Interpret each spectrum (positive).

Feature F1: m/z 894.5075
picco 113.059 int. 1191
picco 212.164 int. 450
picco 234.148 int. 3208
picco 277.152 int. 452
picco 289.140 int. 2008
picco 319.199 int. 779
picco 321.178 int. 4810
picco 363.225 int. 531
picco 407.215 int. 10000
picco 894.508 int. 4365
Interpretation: No confident match or formula. Observed at 412 s.

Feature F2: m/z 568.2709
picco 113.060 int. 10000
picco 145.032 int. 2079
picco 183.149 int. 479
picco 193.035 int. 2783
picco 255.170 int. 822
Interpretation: No annotation. Observed at 317 s.

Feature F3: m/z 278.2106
picco 151.063 int. 1987 "C8H9NO2+•"
picco 166.086 int. 6914 "C9H12NO2+ (*OC(=O)c1ccc(N(C)C)cc1)"
picco 278.211 int. 10000 "precursor"
Interpretation: 2-Ethylhexyl 4-(dimethylamino)benzoate, CCCCC(CC)COC(=O)c1ccc(N(C)C)cc1; C17H27NO2, [M+H]+. No standard was run. Class: Benzene and substituted derivatives. Estimated probability 0.93. Observed at 378 s.
Chance of each structure for C17H27NO2 [M+H]+: 2-Ethylhexyl 4-(dimethylamino)benzoate, CCCCC(CC)COC(=O)c1ccc(N(C)C)cc1, p=93%; something else, p=7%

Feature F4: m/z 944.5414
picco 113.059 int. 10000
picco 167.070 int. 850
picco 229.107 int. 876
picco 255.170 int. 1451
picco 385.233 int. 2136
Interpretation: Not annotated. Observed at 338 s.

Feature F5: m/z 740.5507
picco 81.070 int. 450 "C6H9+"
picco 89.060 int. 1249 "C4H9O2+"
picco 113.060 int. 4150 "C6H9O2+"
picco 133.085 int. 943 "C6H13O3+"
picco 146.982 int. 703
picco 155.106 int. 833 "C9H15O2+"
picco 163.112 int. 814 "C11H15O+"
picco 309.278 int. 10000 "C20H37O2+"
picco 681.483 int. 652
Interpretation: Ion C38H78NO12+, likely [M+NH4]+ of C38H74O12; structure open. Estimated probability 0.91. Observed at 401 s.
Chance of each structure for C38H74O12 [M+NH4]+: CCCCCCCCC=CCCCCCCCC(=O)OCCOCCOCCOCCOCCOCCOCCOCCOCCOCCO (in silico), p=22%; something else, p=78%

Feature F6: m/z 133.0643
picco 79.054 int. 1425 "C6H7+ (loss of C3H2O)"
picco 103.054 int. 561 "C8H7+ (loss of CH2O)"
picco 105.070 int. 4653 "C8H9+ (loss of CO)"
picco 123.080 int. 2333
picco 133.065 int. 10000 "precursor"
Interpretation: Ion formula C9H9O+; adduct and structure open. Class: Benzene and substituted derivatives. Estimated probability 1.00. Observed at 307 s.

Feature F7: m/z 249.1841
picco 133.065 int. 1820 "C9H9O+"
picco 137.060 int. 723 "C8H9O2+"
picco 193.122 int. 5938 "C12H17O2+ (loss of C4H8)"
picco 249.184 int. 10000 "precursor"
Interpretation: Ion formula C16H25O2+; adduct and structure open. Estimated probability 1.00. Observed at 309 s.

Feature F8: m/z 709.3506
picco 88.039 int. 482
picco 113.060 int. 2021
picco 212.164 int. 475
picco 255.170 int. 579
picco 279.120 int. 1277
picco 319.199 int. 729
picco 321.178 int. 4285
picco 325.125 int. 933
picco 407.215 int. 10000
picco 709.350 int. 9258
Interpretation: Unknown. Observed at 313 s.

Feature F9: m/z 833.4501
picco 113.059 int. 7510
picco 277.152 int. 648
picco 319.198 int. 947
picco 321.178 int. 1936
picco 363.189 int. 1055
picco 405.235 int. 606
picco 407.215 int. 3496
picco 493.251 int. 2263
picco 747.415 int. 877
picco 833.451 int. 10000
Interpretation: No annotation. Observed at 370 s.

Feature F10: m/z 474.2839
picco 99.044 int. 721 "C5H7O2+"
picco 155.106 int. 7500 "C9H15O2+"
picco 232.096 int. 706 "C13H14NO3+"
picco 234.149 int. 596 "C14H20NO2+"
picco 300.159 int. 432 "C18H22NO3+"
picco 302.174 int. 1213 "C18H24NO3+"
picco 386.196 int. 10000 "C22H28NO5+ (loss of C5H12O)"
picco 404.206 int. 6338 "C22H30NO6+ (loss of C5H10)"
picco 474.284 int. 1785 "precursor"
Interpretation: Best ion formula, uncertain: C27H40NO6+. Estimated probability 0.63. Observed at 394 s.

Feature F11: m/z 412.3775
picco 85.065 int. 504 "C5H9O+"
picco 102.091 int. 1271 "C5H12NO+"
picco 123.117 int. 350 "C9H15+"
picco 255.231 int. 4736 "C16H31O2+"
picco 272.258 int. 1211 "C16H34NO2+"
picco 312.289 int. 7163 "C19H38NO2+"
picco 412.378 int. 10000 "precursor"
Interpretation: Ion C25H50NO3+, likely [M+H]+ of C25H49NO3; structure open. Class: Fatty Acyls. Estimated probability 0.90. Observed at 310 s.
Chance of each structure for C25H49NO3 [M+H]+: CCCCCCCCCCCCCC(=O)OCCN1C(C)(C)CC(O)CC1(C)C (in silico), p=18%; something else, p=82%

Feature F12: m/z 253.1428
picco 79.054 int. 1951 "C6H7+"
picco 81.070 int. 7979 "C6H9+"
picco 87.044 int. 340 "C4H7O2+"
picco 99.080 int. 655 "C6H11O+"
picco 121.101 int. 360 "C9H13+"
picco 167.107 int. 328 "C10H15O2+ (loss of C4H6O2)"
picco 253.143 int. 10000 "precursor"
Interpretation: Ion formula C14H21O4+; adduct and structure open. Estimated probability 1.00. Observed at 320 s.

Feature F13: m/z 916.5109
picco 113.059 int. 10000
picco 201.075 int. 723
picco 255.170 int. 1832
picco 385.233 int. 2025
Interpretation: Unknown. Observed at 328 s.

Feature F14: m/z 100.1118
picco 82.065 int. 547
picco 83.049 int. 100
picco 83.060 int. 96
picco 83.085 int. 2286 "C6H11+ (loss of NH3)"
picco 100.112 int. 10000 "precursor"
Interpretation: Ion formula C6H14N+; adduct and structure open. Estimated probability 1.00. Observed at 423 s.

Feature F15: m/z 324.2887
picco 81.070 int. 5269 "C6H9+"
picco 83.086 int. 5479 "C6H11+"
picco 85.101 int. 4797 "C6H13+"
picco 95.085 int. 5112 "C7H11+"
picco 97.101 int. 4956 "C7H13+"
picco 121.101 int. 4502 "C9H13+"
picco 135.117 int. 4824 "C10H15+"
picco 149.132 int. 5122 "C11H17+"
picco 247.242 int. 10000 "C18H31+ (loss of C2H7NO2)"
picco 265.252 int. 9028 "C18H33O+ (loss of C2H5NO)"
Interpretation: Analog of FA 18:1 amide; mass difference +42.0106, +C2H2O. Formula C20H37NO2, [M+H]+. The link is tentative. Observed at 340 s.

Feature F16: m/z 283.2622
picco 81.070 int. 6997 "C6H9+"
picco 83.086 int. 8804 "C6H11+"
picco 85.101 int. 6279 "C6H13+"
picco 95.085 int. 8936 "C7H11+"
picco 97.101 int. 7983 "C7H13+"
picco 121.101 int. 7617 "C9H13+"
picco 135.117 int. 7290 "C10H15+"
picco 149.132 int. 6714 "C11H17+"
picco 247.242 int. 10000 "C18H31+ (loss of 2 H2O)"
picco 265.252 int. 5337 "C18H33O+ (loss of H2O)"
Interpretation: Ion formula C18H35O2+; adduct and structure open. Estimated probability 1.00. Observed at 407 s.

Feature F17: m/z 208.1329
picco 84.959 int. 577
picco 94.065 int. 865 "C6H8N+"
picco 120.044 int. 577 "C7H6NO+ (loss of C5H12O)"
picco 138.055 int. 10000 "C7H8NO2+ (loss of C5H10)"
picco 140.068 int. 2737
picco 208.133 int. 7705 "precursor"
Interpretation: Ion formula C12H18NO2+; adduct and structure open. Estimated probability 1.00. Observed at 401 s.

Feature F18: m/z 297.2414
picco 81.070 int. 2394 "C6H9+"
picco 95.085 int. 3040 "C7H11+"
picco 109.101 int. 1738 "C8H13+"
picco 121.101 int. 1277 "C9H13+"
picco 135.117 int. 1410 "C10H15+"
picco 153.127 int. 1464 "C10H17O+"
picco 169.158 int. 1439 "C11H21O+"
picco 183.138 int. 10000 "C11H19O2+"
picco 251.236 int. 1895 "C17H31O+ (loss of CH2O2)"
picco 279.231 int. 3569 "C18H31O2+ (loss of H2O)"
Interpretation: Ion formula C18H33O3+; adduct and structure open. Estimated probability 1.00. Observed at 333 s.

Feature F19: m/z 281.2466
picco 81.070 int. 10000 "C6H9+"
picco 83.086 int. 4912 "C6H11+"
picco 95.085 int. 6577 "C7H11+"
picco 97.101 int. 4851 "C7H13+"
picco 107.085 int. 3318 "C8H11+"
picco 109.101 int. 4028 "C8H13+"
picco 123.117 int. 4199 "C9H15+"
picco 133.101 int. 2468 "C10H13+"
picco 141.127 int. 5308 "C9H17O+"
picco 245.226 int. 2288 "C18H29+ (loss of 2 H2O)"
Interpretation: Ion formula C18H33O2+; adduct and structure open. Class: Fatty Acyls. Estimated probability 1.00. Observed at 349 s.

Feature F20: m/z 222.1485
picco 108.081 int. 779 "C7H10N+"
picco 134.060 int. 976 "C8H8NO+ (loss of C5H12O)"
picco 137.047 int. 2247 "C7H7NO2+•"
picco 152.070 int. 10000 "C8H10NO2+ (loss of C5H10)"
picco 222.149 int. 8643 "precursor"
Interpretation: Ion formula C13H20NO2+; adduct and structure open. Class: Benzene and substituted derivatives. Estimated probability 1.00. Observed at 383 s.

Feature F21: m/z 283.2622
picco 81.070 int. 8789 "C6H9+"
picco 83.085 int. 10000 "C6H11+"
picco 85.101 int. 6265 "C6H13+"
picco 95.085 int. 9258 "C7H11+"
picco 97.101 int. 9443 "C7H13+"
picco 107.085 int. 6211 "C8H11+"
picco 121.101 int. 7939 "C9H13+"
picco 135.117 int. 9082 "C10H15+"
picco 149.132 int. 7856 "C11H17+"
picco 247.242 int. 8682 "C18H31+ (loss of 2 H2O)"
Interpretation: Ion formula C18H35O2+; adduct and structure open. Estimated probability 1.00. Observed at 336 s.

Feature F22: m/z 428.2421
picco 149.096 int. 496 "C10H13O+"
picco 164.070 int. 665 "C9H10NO2+"
picco 177.127 int. 735 "C12H17O+"
picco 192.102 int. 9072 "C11H14NO2+"
picco 205.158 int. 10000 "C14H21O+"
picco 249.148 int. 600 "C15H21O3+"
picco 384.253 int. 1606 "C24H34NO3+ (loss of CO2)"
picco 428.242 int. 1982 "precursor"
Interpretation: Ion formula C25H34NO5+; adduct and structure open. Estimated probability 0.98. Observed at 337 s.

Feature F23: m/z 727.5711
picco 86.096 int. 4944 "C5H12N+"
picco 146.982 int. 7695 "C2H5NaO4P+"
picco 155.106 int. 1775 "C9H15O2+"
picco 156.110 int. 472
picco 522.523 int. 1219 "C34H68NO2+"
picco 544.505 int. 8389 "C34H67NNaO2+"
picco 668.498 int. 10000 "C36H72NNaO6P+ (loss of C3H9N)"
picco 727.571 int. 4287 "precursor"
Interpretation: Ion C39H81N2NaO6P+, likely [M+Na]+ of C39H81N2O6P; structure open. Estimated probability 0.91. Observed at 406 s.

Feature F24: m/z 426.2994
picco 164.070 int. 844 "C9H10NO2+"
picco 177.127 int. 756 "C12H17O+"
picco 205.158 int. 10000 "C14H21O+"
picco 234.149 int. 8911 "C14H20NO2+"
picco 426.300 int. 1636 "precursor"
Interpretation: Ion C27H40NO3+, likely [M+H]+ of C27H39NO3; structure open. Class: Benzene and substituted derivatives. Estimated probability 0.98. Observed at 415 s.

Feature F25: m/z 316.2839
picco 81.070 int. 3501 "C6H9+"
picco 83.086 int. 3081 "C6H11+"
picco 95.085 int. 1954 "C7H11+"
picco 97.101 int. 3635 "C7H13+"
picco 111.117 int. 1998 "C8H15+"
picco 123.117 int. 2405 "C9H15+"
picco 141.127 int. 4563 "C9H17O+"
picco 245.226 int. 3340 "C18H29+ (loss of H9NO3)"
picco 263.236 int. 3345 "C18H31O+ (loss of 2 H2O + NH3)"
picco 299.257 int. 10000 "C18H35O3+ (loss of NH3)"
Interpretation: Ion formula C18H38NO3+; adduct and structure open. Class: Fatty Acyls. Estimated probability 1.00. Observed at 349 s.

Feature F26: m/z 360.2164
picco 121.101 int. 936 "C9H13+"
picco 152.070 int. 1003 "C8H10NO2+"
picco 164.070 int. 726 "C9H10NO2+"
picco 180.102 int. 2515 "C10H14NO2+"
picco 192.101 int. 10000 "C11H14NO2+"
picco 360.216 int. 3979 "precursor"
Interpretation: Ion formula C21H30NO4+; adduct and structure open. Estimated probability 1.00. Observed at 314 s.

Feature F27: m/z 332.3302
picco 91.054 int. 3542 "C7H7+"
picco 119.085 int. 1041 "C9H11+"
picco 212.237 int. 160 "C14H30N+"
picco 240.268 int. 2310 "C16H34N+ (loss of C7H8)"
picco 332.330 int. 10000 "precursor"
Interpretation: Benzyl-dimethyl-tetradecylammonium, CCCCCCCCCCCCCC[N+](C)(C)Cc1ccccc1 or a close isomer (C23H42N, [M]+). Class: Benzene and substituted derivatives. Estimated probability 0.98. Observed at 338 s.
Chance of each structure for C23H42N [M]+: Benzyl-dimethyl-tetradecylammonium, CCCCCCCCCCCCCC[N+](C)(C)Cc1ccccc1, p=98%; something else, p=2%

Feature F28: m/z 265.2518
picco 81.070 int. 3562 "C6H9+"
picco 83.086 int. 3147 "C6H11+"
picco 95.085 int. 4062 "C7H11+"
picco 97.101 int. 2817 "C7H13+"
picco 109.101 int. 2413 "C8H13+"
picco 121.101 int. 2949 "C9H13+"
picco 135.117 int. 2827 "C10H15+"
picco 149.132 int. 2070 "C11H17+"
picco 247.242 int. 4404 "C18H31+ (loss of H2O)"
picco 265.252 int. 10000 "precursor"
Interpretation: Ion formula C18H33O+; adduct and structure open. Class: Fatty Acyls. Estimated probability 1.00. Observed at 339 s.

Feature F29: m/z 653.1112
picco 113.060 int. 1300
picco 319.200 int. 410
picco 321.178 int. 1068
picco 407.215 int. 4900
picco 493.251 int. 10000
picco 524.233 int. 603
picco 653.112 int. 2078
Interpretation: No annotation. Observed at 357 s.

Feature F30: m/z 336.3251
picco 81.070 int. 6870 "C6H9+"
picco 83.086 int. 3762 "C6H11+"
picco 95.085 int. 7681 "C7H11+"
picco 97.101 int. 4385 "C7H13+"
picco 109.101 int. 5317 "C8H13+"
picco 123.117 int. 3184 "C9H15+"
picco 135.117 int. 2751 "C10H15+"
picco 301.288 int. 5181 "C22H37+ (loss of H2O + NH3)"
picco 319.299 int. 10000 "C22H39O+ (loss of NH3)"
picco 336.326 int. 4021 "precursor"
Interpretation: Ion C22H42NO+, likely [M+H]+ of C22H41NO; structure open. Estimated probability 0.95. Observed at 356 s.

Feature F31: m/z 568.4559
picco 81.070 int. 1128 "C6H9+"
picco 84.081 int. 492 "C5H10N+"
picco 102.091 int. 2625 "C5H12NO+"
picco 123.117 int. 3115 "C9H15+"
picco 311.293 int. 5059 "C20H39O2+"
picco 368.352 int. 10000 "C23H46NO2+"
picco 394.368 int. 480 "C25H48NO2+"
picco 568.456 int. 6270 "precursor"
Interpretation: Ion formula C33H62NO6+; adduct and structure open. Class: Fatty Acyls. Estimated probability 0.99. Observed at 385 s.

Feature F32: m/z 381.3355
picco 85.101 int. 7554 "C6H13+"
picco 95.085 int. 6123 "C7H11+"
picco 99.080 int. 4612 "C6H11O+"
picco 109.101 int. 7139 "C8H13+"
picco 121.101 int. 6611 "C9H13+"
picco 125.096 int. 7495 "C8H13O+"
picco 171.101 int. 10000 "C9H15O3+"
picco 289.288 int. 4702 "C21H37+ (loss of C3H8O3)"
picco 335.330 int. 7046 "C23H43O+ (loss of CH2O2)"
picco 363.325 int. 5483 "C24H43O2+ (loss of H2O)"
Interpretation: Ion formula C24H45O3+; adduct and structure open. Estimated probability 0.98. Observed at 425 s.

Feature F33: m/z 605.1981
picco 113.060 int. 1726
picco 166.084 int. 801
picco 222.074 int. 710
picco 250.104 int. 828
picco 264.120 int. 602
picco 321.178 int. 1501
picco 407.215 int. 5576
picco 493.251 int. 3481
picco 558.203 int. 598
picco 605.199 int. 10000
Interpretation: Unassigned. Observed at 333 s.

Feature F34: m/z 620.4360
picco 87.044 int. 2186 "C4H7O2+"
picco 89.060 int. 10000 "C4H9O2+"
picco 121.065 int. 2627 "C8H9O+"
picco 133.086 int. 7974 "C6H13O3+"
picco 147.080 int. 1656 "C10H11O+"
picco 165.091 int. 2029 "C10H13O2+"
picco 177.112 int. 2367 "C8H17O4+"
picco 233.190 int. 3037 "C16H25O+"
picco 277.216 int. 4919 "C18H29O2+"
picco 603.410 int. 2352 "C32H59O10+ (loss of NH3)"
Interpretation: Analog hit: Nonoxynol-9 | CCCCCCCCCc1ccc(OCCOCCOCCOCCOCCOCCOCCOCCOCCO)cc1 | [M+NH4]+ | delta -14.0157 | -CH2. Formula C32H58O10, [M+NH4]+. Probably one CH2 fewer (demethylated form or lower homolog); the site is not known. The link is tentative. Observed at 314 s.

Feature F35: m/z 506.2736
picco 155.106 int. 10000 "C9H15O2+"
picco 166.050 int. 1311 "C8H8NO3+"
picco 220.133 int. 2340 "C13H18NO2+"
picco 236.128 int. 4688 "C13H18NO3+"
picco 288.158 int. 1294 "C17H22NO3+"
picco 306.169 int. 2651 "C17H24NO4+"
picco 363.188 int. 793
picco 390.190 int. 1256 "C21H28NO6+"
picco 436.198 int. 1312 "C22H30NO8+ (loss of C5H10)"
picco 488.263 int. 1225 "C27H38NO7+ (loss of H2O)"
Interpretation: Best ion formula, uncertain: C27H40NO8+. Estimated probability 0.87. Observed at 331 s.

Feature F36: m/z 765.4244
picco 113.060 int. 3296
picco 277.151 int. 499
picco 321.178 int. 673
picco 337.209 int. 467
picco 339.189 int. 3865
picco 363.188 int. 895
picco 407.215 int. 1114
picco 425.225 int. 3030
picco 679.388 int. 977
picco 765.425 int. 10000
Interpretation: No confident match or formula. Observed at 323 s.

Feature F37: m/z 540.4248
picco 81.070 int. 714 "C6H9+"
picco 102.091 int. 1437 "C5H12NO+"
picco 113.059 int. 448 "C6H9O2+"
picco 123.117 int. 2529 "C9H15+"
picco 155.106 int. 1450 "C9H15O2+"
picco 200.952 int. 501
picco 283.262 int. 3313 "C18H35O2+"
picco 340.321 int. 10000 "C21H42NO2+"
picco 366.336 int. 403 "C23H44NO2+"
picco 540.425 int. 6948 "precursor"
Interpretation: Ion formula C31H58NO6+; adduct and structure open. Class: Fatty Acyls. Estimated probability 0.99. Observed at 350 s.

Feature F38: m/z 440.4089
picco 84.081 int. 291 "C5H10N+"
picco 85.065 int. 463 "C5H9O+"
picco 102.091 int. 1198 "C5H12NO+"
picco 123.117 int. 374 "C9H15+"
picco 283.262 int. 4463 "C18H35O2+"
picco 300.289 int. 962 "C18H38NO2+"
picco 340.321 int. 6592 "C21H42NO2+"
picco 440.409 int. 10000 "precursor"
Interpretation: Ion C27H54NO3+, likely [M+H]+ of C27H53NO3; structure open. Class: Fatty Acyls. Estimated probability 0.97. Observed at 344 s.
Chance of each structure for C27H53NO3 [M+H]+: CCCCCCCCCCCCCCCC(=O)OCCN1C(C)(C)CC(O)CC1(C)C (in silico), p=20%; something else, p=80%

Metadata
Organism: Homo sapiens
Instrument: Q Exactive
Sample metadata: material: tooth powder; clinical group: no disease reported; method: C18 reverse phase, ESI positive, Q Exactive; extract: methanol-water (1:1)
Dataset: phase2 1000 teeth
